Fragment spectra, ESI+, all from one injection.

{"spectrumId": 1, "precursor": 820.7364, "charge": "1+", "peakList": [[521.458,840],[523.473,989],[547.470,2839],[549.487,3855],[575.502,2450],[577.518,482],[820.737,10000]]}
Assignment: Assigned ions: 577.518 C37H69O4+, 575.502 C37H67O4+, 549.487 C35H65O4+, 547.470 C35H63O4+, 523.473 C33H63O4+, 521.458 C33H61O4+. triacylglycerol; TG 48:2; C51H94O6; [M+NH4]+. It comes off at 665 s.

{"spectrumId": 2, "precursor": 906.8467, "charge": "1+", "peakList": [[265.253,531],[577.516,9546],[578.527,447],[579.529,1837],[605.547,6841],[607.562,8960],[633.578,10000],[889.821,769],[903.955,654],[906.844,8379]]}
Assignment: Main product ions: 633.578 C41H77O4+, 605.547 C39H73O4+, 577.516 C37H69O4+. Lipid: TG 54:1 (C57H108O6, [M+NH4]+). Only the total of carbons and double bonds is known. It comes off at 661 s.

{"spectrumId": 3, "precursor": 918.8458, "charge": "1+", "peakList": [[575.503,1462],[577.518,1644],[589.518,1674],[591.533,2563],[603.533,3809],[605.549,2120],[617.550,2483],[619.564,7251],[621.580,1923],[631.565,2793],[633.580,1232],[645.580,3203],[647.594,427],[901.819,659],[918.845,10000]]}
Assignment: Level 3: TG 55:2 | C58H108O6 | [M+NH4]+. Only the total of carbons and double bonds is known. It comes off at 657 s.

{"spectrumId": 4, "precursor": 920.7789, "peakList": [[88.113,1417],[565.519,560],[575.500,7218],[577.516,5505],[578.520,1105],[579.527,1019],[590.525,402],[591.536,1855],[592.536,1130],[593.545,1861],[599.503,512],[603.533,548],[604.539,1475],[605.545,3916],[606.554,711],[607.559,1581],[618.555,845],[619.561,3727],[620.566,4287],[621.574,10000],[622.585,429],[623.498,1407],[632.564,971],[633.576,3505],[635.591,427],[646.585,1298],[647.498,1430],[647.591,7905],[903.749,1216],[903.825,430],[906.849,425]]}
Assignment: Unknown. It comes off at 661 s.

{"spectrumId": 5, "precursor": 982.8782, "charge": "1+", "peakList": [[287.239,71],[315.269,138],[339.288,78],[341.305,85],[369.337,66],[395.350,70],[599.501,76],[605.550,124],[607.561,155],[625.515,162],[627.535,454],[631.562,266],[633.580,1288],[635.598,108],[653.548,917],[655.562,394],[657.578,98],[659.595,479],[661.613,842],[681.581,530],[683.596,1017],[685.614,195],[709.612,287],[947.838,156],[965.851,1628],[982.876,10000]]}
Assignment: Assigned ions: 965.851 C63H113O6+, 683.596 C45H79O4+, 653.548 C43H73O4+, 633.580 C41H77O4+. triacylglycerol; TG 60:5; C63H112O6; [M+NH4]+. It comes off at 659 s.

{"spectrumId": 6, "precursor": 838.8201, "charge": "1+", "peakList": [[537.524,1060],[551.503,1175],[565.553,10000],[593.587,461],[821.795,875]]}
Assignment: Ion formula probably C53H108NO5+. It comes off at 671 s.

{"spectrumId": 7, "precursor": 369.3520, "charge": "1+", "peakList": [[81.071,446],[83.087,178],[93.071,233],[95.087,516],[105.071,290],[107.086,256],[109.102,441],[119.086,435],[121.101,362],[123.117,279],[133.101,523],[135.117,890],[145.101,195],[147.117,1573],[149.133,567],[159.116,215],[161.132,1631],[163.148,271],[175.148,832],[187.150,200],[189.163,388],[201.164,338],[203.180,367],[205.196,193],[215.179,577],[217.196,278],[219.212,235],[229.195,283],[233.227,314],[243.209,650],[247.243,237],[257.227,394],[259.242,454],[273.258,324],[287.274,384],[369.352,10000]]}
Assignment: The ion is C27H45+. (p = 1.00). It comes off at 652 s.

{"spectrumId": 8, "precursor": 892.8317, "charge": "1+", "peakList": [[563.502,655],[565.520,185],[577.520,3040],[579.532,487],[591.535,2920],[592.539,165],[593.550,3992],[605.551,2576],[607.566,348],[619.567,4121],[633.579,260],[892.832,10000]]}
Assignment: Fragment formulas: 619.567 C40H75O4+, 593.550 C38H73O4+, 591.535 C38H71O4+, 577.520 C37H69O4+. triacylglycerol; TG 53:1; C56H106O6; [M+NH4]+. It comes off at 656 s.

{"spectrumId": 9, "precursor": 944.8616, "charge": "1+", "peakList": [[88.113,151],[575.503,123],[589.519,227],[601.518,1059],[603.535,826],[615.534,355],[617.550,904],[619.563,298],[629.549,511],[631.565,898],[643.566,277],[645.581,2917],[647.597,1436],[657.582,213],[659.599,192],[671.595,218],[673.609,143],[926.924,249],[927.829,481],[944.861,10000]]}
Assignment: [M+NH4]+ of TG 57:3, C60H110O6 (rule-based lipid annotation). It comes off at 659 s.

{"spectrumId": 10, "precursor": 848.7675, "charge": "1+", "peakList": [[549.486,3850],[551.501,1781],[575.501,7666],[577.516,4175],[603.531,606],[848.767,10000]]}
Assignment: Main product ions: 577.516 C37H69O4+, 575.501 C37H67O4+, 551.501 C35H67O4+, 549.486 C35H65O4+. Level 3: TG 50:2 | C53H98O6 | [M+NH4]+. It comes off at 656 s.

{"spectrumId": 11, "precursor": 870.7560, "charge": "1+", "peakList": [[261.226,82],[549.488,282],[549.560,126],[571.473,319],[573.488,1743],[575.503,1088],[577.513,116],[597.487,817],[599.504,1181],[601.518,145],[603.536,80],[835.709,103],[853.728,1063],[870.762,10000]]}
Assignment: triacylglycerol; TG 52:5; C55H96O6; [M+NH4]+. It comes off at 671 s.

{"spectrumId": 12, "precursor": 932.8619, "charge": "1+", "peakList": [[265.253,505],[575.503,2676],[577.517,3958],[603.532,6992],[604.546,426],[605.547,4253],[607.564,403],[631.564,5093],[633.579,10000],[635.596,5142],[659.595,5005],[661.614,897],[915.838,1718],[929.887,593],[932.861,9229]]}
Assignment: Main product ions: 633.579 C41H77O4+, 603.532 C39H71O4+. triacylglycerol; TG 56:2; C59H110O6; [M+NH4]+. It comes off at 664 s.

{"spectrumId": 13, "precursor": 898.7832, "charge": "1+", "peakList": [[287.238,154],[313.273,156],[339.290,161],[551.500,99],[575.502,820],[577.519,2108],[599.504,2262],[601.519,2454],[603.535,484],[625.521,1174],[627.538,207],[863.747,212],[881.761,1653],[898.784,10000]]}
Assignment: Lipid: TG 54:5 (C57H100O6, [M+NH4]+). It comes off at 671 s.

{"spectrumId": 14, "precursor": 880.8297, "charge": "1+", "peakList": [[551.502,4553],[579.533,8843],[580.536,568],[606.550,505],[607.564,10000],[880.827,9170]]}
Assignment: Peaks explained: 607.564 C39H75O4+, 579.533 C37H71O4+, 551.502 C35H67O4+. [M+NH4]+ of TG 52:0, C55H106O6 (rule-based lipid annotation). It comes off at 660 s.

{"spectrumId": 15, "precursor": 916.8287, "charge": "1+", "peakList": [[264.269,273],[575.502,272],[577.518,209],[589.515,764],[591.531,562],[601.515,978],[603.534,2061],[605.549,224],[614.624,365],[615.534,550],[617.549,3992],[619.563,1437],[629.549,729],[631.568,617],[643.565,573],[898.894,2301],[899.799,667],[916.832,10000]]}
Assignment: [M+NH4]+ of TG 55:3, C58H106O6 (rule-based lipid annotation). It comes off at 646 s.

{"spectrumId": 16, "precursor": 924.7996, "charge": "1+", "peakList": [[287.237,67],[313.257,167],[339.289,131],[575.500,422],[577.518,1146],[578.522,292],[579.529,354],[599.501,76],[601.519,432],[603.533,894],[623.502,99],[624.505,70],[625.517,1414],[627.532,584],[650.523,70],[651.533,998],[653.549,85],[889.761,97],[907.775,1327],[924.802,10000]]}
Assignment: [M+NH4]+ of TG 56:6, C59H102O6 (rule-based lipid annotation). It comes off at 672 s.

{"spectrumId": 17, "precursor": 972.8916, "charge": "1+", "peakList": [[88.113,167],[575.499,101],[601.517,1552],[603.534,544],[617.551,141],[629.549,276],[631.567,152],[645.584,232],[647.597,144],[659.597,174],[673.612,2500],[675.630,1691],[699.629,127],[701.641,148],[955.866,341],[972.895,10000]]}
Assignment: [M+NH4]+ of TG 59:3, C62H114O6 (rule-based lipid annotation). It comes off at 672 s.

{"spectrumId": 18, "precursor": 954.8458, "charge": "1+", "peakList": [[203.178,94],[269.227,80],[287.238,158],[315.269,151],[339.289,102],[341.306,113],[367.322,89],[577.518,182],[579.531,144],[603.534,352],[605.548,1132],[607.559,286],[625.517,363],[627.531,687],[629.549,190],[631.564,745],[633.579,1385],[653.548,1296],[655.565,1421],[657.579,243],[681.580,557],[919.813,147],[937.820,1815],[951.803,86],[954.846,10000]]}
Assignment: triacylglycerol; TG 58:5; C61H108O6; [M+NH4]+. It comes off at 646 s.

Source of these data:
Source: Mus musculus
Genotype: wild type
Medium: high fat diet for 10 weeks
Method: QTOF positive mode
Material: liver
Dataset: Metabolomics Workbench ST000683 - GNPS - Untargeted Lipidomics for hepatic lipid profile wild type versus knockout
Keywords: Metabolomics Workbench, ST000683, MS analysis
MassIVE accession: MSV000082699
